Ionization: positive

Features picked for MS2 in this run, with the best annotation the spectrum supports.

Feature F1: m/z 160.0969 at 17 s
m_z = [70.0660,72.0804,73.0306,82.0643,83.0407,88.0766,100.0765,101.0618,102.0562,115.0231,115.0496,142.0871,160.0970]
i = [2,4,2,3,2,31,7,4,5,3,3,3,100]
ion = ["C4H8N+ (loss of C3H6O3)","C4H10N+ (loss of C3H4O3)","","C5H8N+ (loss of C2H6O3)","","C4H10NO+ (loss of C3H4O2)","C5H10NO+ (loss of C2H4O2)","","","","","C7H12NO2+ (loss of H2O)","C7H14NO3+ precursor"]
Ion formula C7H14NO3+; adduct and structure open.

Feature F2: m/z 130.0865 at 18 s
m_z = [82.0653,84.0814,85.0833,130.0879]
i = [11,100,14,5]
ion = ["C5H8N+ (loss of CH4O2)","C5H10N+ (loss of CH2O2)","","C6H12NO2+ precursor"]
Ion C6H12NO2+, likely [M+H]+ of C6H11NO2; structure open.

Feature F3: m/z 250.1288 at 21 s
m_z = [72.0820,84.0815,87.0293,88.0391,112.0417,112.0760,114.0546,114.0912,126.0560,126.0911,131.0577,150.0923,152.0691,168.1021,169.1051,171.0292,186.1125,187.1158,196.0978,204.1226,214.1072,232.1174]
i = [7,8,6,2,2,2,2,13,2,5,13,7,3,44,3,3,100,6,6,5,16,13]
ion = ["","C5H10N+","","","","","","C6H12NO+","","C7H12NO+","","C9H12NO+","","C9H14NO2+ (loss of CH6O4)","","","C9H16NO3+ (loss of CH2O2 + H2O)","","C10H14NO3+ (loss of 3 H2O)","C9H18NO4+ (loss of CH2O2)","C10H16NO4+ (loss of 2 H2O)","C10H18NO5+ (loss of H2O)"]
Ion C10H20NO6+, likely [M+H]+ of C10H19NO6; structure open.
Candidates for C10H19NO6 [M+H]+, with the chance of each: CC(C)C(NCC(=O)C(O)C(O)CO)C(=O)O (30%); O=C(O)CCCCNCC1(O)OCC(O)C1O (8%); something else (62%)

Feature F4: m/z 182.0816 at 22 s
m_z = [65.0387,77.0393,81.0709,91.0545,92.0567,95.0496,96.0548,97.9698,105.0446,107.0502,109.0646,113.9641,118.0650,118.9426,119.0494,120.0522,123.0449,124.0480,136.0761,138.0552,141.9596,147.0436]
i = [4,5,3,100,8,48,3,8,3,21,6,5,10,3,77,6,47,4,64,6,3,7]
ion = ["C5H5+","C6H5+ phenyl","C6H9+","C7H7+ benzyl/tropylium","","C6H7O+ (loss of C3H5NO2)","","","","C7H7O+ hydroxybenzyl","C7H9O+ (loss of C2H3NO2)","","C8H8N+ (loss of CH2O2 + H2O)","","C8H7O+ (loss of CH5NO2)","","C7H7O2+ (loss of C2H5NO)","","C8H10NO+ tyrosine immonium","","","C9H7O2+ (loss of H2O + NH3)"]
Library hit: Tyrosine; C9H11NO3; [M+H]+; NC(Cc1ccc(O)cc1)C(=O)O.

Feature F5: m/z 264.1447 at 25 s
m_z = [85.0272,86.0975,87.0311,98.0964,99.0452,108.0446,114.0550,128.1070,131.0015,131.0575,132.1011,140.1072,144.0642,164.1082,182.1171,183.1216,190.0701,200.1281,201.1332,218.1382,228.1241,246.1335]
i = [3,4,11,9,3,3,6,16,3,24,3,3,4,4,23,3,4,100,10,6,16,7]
ion = ["","C5H12N+","","C6H12N+","","","C5H8NO2+","C7H14NO+","","","","","","C10H14NO+","C10H16NO2+ (loss of CH6O4)","","","C10H18NO3+ (loss of CH2O2 + H2O)","","C10H20NO4+ (loss of CH2O2)","C11H18NO4+ (loss of 2 H2O)","C11H20NO5+ (loss of H2O)"]
Ion C11H22NO6+, likely [M+H]+ of C11H21NO6; structure open. Class: Carboxylic acids and derivatives.
Candidates for C11H21NO6 [M+H]+, with the chance of each: CC(C)CC(NCC(=O)C(O)C(O)CO)C(=O)O (19%); CC(C)CC(NCC1(O)OCC(O)C1O)C(=O)O (in silico) (16%); something else (65%)

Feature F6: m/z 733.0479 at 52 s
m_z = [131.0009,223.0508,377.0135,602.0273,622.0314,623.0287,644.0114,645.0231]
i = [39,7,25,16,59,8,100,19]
Unassigned.

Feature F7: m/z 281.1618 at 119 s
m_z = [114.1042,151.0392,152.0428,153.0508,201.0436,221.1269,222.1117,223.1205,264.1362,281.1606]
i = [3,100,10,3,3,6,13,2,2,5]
ion = ["","C8H7O3+","","","","","C10H14N4O2+•","","","C13H21N4O3+ precursor"]
Ion C13H21N4O3+, likely [M+H]+ of C13H20N4O3; structure open.
Candidates for C13H20N4O3 [M+H]+, with the chance of each: COc1cc(C(=O)NCCCCNC(=N)N)ccc1O (in silico) (10%); something else (90%)

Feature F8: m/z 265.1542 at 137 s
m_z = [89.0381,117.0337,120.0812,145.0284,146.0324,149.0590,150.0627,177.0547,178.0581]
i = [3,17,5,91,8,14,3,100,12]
ion = ["C7H5+","C8H5O+","","C9H5O2+","","C9H9O2+","","C10H9O3+ feruloyl acylium",""]
[M+H]+, C14H20N2O3, COc1cc(C=CC(=O)NCCCCN)ccc1O, Feruloylputrescine [level 2]

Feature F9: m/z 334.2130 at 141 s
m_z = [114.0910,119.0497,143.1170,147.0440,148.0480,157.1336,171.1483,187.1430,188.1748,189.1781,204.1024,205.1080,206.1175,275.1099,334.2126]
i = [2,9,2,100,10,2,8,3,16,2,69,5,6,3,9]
ion = ["","C8H7O+","","C9H7O2+","","","","","","","C12H14NO2+","","C12H16NO2+","","C18H28N3O3+ precursor"]
Ion C18H28N3O3+, likely [M+H]+ of C18H27N3O3; structure open.
Candidates for C18H27N3O3 [M+H]+, with the chance of each: CC(=O)NCCCCNCCCNC(=O)C=Cc1ccc(O)cc1 (in silico) (16%); CC(=O)NCCCNCCCCNC(=O)C=Cc1ccc(O)cc1 (in silico) (8%); something else (76%)

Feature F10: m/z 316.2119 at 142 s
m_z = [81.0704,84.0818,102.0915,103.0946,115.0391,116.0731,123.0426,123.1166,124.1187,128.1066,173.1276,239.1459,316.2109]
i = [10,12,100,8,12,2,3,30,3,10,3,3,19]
ion = ["C6H9+","C5H10N+","C5H12NO+","","C5H7O3+","","","C9H15+","","C7H14NO+","","","C16H30NO5+ precursor"]
Ion C16H30NO5+, likely [M+H]+ of C16H29NO5; structure open.
Candidates for C16H29NO5 [M+H]+, with the chance of each: COC(=O)CCC(=O)OCCN1C(C)(C)CC(O)CC1(C)C (11%); CC1(C)CC(OC(=O)CCCC(=O)O)CC(C)(C)N1CCO (in silico) (3%); COC(=O)CCC(=O)OC1CC(C)(C)N(CCO)C(C)(C)C1 (in silico) (3%); something else (83%)

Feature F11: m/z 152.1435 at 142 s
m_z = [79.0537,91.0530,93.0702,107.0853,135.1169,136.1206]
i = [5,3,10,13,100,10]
ion = ["C6H7+ (loss of C4H11N)","","C7H9+ (loss of C3H9N)","C8H11+ (loss of C2H7N)","C10H15+ (loss of NH3)",""]
Ion formula C10H18N+; adduct and structure open.

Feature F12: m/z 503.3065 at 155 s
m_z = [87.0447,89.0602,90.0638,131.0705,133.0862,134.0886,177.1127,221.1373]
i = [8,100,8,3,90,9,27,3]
ion = ["C4H7O2+","C4H9O2+","","C6H11O3+","C6H13O3+","","C8H17O4+",""]
undecaethylene glycol, C22H46O12, [M+H]+, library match (level 2). SMILES OCCOCCOCCOCCOCCOCCOCCOCCOCCOCCOCCO

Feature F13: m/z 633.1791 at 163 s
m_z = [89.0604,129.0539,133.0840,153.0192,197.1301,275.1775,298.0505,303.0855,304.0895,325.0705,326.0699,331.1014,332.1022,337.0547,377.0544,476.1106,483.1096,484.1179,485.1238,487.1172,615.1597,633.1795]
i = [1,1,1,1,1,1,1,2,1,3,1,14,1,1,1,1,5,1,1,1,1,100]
ion = ["C4H9O2+","","","C7H5O4+","","","","","","C18H13O6+","","C12H20NaO9+","","","C8H18NaO15+","","C19H24NaO13+","","","","","C28H34NaO15+ precursor"]
Hesperidin, COc1ccc(C2CC(=O)c3c(O)cc(OC4OC(COC5OC(C)C(O)C(O)C5O)C(O)C(O)C4O)cc3O2)cc1O or a close isomer (C28H34O15, [M+Na]+). Class: Flavonoids.
Candidates for C28H34O15 [M+Na]+, with the chance of each: Hesperidin, COc1ccc(C2CC(=O)c3c(O)cc(OC4OC(COC5OC(C)C(O)C(O)C5O)C(O)C(O)C4O)cc3O2)cc1O (22%); Clematin, COc1cc(C2CC(=O)c3c(O)cc(OC4OC(COC5OC(C)C(O)C(O)C5O)C(O)C(O)C4O)cc3O2)ccc1O (9%); Neohesperidin, COc1ccc(C2CC(=O)c3c(O)cc(OC4OC(CO)C(O)C(O)C4OC4OC(C)C(O)C(O)C4O)cc3O2)cc1O (5%); something else (64%)

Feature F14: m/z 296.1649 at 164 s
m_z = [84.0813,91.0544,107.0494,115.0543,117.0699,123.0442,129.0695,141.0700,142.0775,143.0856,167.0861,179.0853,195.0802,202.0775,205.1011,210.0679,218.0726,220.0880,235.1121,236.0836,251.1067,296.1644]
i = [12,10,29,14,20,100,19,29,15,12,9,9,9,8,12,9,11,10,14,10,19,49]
ion = ["C5H10N+","C7H7+","C7H7O+","C9H7+","C9H9+","C7H7O2+","C10H9+","C11H9+","C11H10+•","C11H11+","C13H11+","C14H11+","C14H11O+","","C16H13+ (loss of C3H9NO2)","","C16H10O+•","C16H12O+•","C17H15O+ (loss of C2H7NO)","","C17H15O2+ (loss of C2H7N)","C19H22NO2+ precursor"]
Ion formula C19H22NO2+; adduct and structure open.

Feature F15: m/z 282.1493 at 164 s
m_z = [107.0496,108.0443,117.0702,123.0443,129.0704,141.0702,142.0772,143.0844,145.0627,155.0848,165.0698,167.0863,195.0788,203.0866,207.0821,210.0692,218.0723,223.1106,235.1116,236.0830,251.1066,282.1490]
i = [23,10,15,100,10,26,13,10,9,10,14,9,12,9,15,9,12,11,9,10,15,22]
ion = ["C7H7O+","C6H6NO+","C9H9+","C7H7O2+","C10H9+","C11H9+","C11H10+•","","","","C13H9+","C13H11+","","C16H11+ (loss of C2H9NO2)","","","C16H10O+•","","C17H15O+ (loss of CH5NO)","C16H12O2+•","C17H15O2+ (loss of CH5N)","C18H20NO2+ precursor"]
Best ion formula, uncertain: C18H20NO2+.

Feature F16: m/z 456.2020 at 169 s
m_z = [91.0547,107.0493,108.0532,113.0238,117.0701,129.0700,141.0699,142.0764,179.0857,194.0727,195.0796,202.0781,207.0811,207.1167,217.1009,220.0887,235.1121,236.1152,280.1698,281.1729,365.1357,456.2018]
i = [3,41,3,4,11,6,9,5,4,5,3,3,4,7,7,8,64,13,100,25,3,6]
ion = ["","C7H7O+","","","C9H9+","C10H9+","C11H9+","","","","","","C15H11O+","C16H15+","C17H13+","","C17H15O+","","C19H22NO+","","","C25H30NO7+ precursor"]
Ion formula C25H30NO7+; adduct and structure open.
Candidates for C25H29NO7 [M+H]+, with the chance of each: C[N+](C)(CCC=C1c2ccccc2COc2ccccc21)C1OC(C(=O)[O-])C(O)C(O)C1O (18%); something else (82%)

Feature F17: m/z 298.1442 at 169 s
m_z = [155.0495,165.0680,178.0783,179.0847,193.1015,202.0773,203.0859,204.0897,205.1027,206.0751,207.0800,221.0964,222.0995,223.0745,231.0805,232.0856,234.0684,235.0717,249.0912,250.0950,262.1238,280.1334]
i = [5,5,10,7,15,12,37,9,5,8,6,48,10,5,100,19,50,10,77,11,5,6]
ion = ["C11H7O+","","C14H10+•","","C15H13+","C16H10+•","C16H11+ (loss of C2H9NO3)","","","","C15H11O+ (loss of C3H9NO2)","C16H13O+ (loss of C2H7NO2)","","","C17H11O+ (loss of CH9NO2)","","C16H10O2+•","","C17H13O2+ (loss of CH7NO)","","C18H16NO+ (loss of 2 H2O)","C18H18NO2+ (loss of H2O)"]
Ion formula C18H20NO3+; adduct and structure open.

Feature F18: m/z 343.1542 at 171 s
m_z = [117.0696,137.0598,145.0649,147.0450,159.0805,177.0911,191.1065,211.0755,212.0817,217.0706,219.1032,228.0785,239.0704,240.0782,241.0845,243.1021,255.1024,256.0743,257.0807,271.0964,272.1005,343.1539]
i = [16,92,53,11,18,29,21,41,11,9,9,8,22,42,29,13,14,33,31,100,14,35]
ion = ["C9H9+","C8H9O2+","C10H9O+","C9H7O2+","C11H11O+","C11H13O2+","C12H15O2+","C14H11O2+","","","","","C15H11O3+","C15H12O3+•","","C15H15O3+","C16H15O3+ (loss of C4H8O2)","C15H12O4+•","C15H13O4+ (loss of C5H10O)","C16H15O4+ (loss of C4H8O)","","C20H23O5+ precursor"]
Ion formula C20H23O5+; adduct and structure open.

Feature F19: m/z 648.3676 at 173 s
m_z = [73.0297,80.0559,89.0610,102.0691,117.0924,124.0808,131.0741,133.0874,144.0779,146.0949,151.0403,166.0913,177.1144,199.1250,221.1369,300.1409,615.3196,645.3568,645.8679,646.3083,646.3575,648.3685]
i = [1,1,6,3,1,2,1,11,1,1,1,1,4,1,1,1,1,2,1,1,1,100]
Unassigned.

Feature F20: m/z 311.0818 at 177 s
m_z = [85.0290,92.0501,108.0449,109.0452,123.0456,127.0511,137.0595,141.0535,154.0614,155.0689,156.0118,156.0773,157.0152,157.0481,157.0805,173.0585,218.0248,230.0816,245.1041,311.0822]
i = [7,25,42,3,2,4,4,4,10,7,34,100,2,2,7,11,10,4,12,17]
ion = ["","C6H6N+","C6H6NO+","","","C5H7N2O2+","","","C6H8N3O2+","","C6H6NO2S+","C6H10N3O2+","","","","C9H7N3O+•","","","C12H13N4O2+ (loss of H2O2S)","C12H15N4O4S+ precursor"]
[M+H]+ of Sulfadimethoxine (C12H14N4O4S); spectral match. COc1cc(NS(=O)(=O)c2ccc(N)cc2)nc(OC)n1 Alternative with the same formula: Sulfadoxine (COc1ncnc(NS(=O)(=O)c2ccc(N)cc2)c1OC).

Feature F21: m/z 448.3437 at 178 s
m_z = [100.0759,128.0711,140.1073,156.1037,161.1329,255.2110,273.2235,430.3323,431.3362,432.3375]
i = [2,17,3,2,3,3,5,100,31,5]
ion = ["","C6H10NO2+","","","","","","C27H44NO3+ (loss of H2O)","",""]
Ion formula C27H46NO4+; adduct and structure open.

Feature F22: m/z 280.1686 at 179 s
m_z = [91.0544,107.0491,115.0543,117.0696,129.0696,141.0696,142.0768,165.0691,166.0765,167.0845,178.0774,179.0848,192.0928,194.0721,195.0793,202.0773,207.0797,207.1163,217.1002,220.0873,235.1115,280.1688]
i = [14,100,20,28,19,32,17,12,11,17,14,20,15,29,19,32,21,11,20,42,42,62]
ion = ["C7H7+","C7H7O+","C9H7+","C9H9+","C10H9+","C11H9+","","","","","C14H10+•","","C15H12+•","C14H10O+•","","C16H10+•","","C16H15+ (loss of C3H7NO)","","","C17H15O+ (loss of C2H7N)","C19H22NO+ precursor"]
Ion formula C19H22NO+; adduct and structure open.

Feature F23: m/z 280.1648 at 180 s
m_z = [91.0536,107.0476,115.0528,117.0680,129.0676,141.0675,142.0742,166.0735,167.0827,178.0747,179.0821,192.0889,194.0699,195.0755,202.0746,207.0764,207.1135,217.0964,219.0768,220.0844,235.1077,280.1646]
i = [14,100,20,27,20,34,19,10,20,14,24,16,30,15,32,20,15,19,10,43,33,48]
Not annotated.

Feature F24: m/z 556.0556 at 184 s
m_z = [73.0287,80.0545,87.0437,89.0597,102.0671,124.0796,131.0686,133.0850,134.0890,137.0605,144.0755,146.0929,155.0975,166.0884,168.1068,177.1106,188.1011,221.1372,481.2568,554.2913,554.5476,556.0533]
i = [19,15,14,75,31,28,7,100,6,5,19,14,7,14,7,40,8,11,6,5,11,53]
ion = ["C3H5O2+","","C4H7O2+","","C3H8N3O+","","","","","","","C5H12N3O2+","C8H12FN2+","C6H13FNO3+","","","","","","","","C20H18BrF3N7O4+ precursor"]
Precursor ion composition C20H18BrF3N7O4+; no structure assigned.

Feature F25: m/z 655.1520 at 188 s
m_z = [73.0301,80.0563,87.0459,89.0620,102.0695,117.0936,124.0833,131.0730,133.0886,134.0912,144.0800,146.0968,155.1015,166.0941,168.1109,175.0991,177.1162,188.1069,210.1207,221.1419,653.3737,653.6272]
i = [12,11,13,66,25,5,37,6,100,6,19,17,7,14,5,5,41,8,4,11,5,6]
Not annotated.
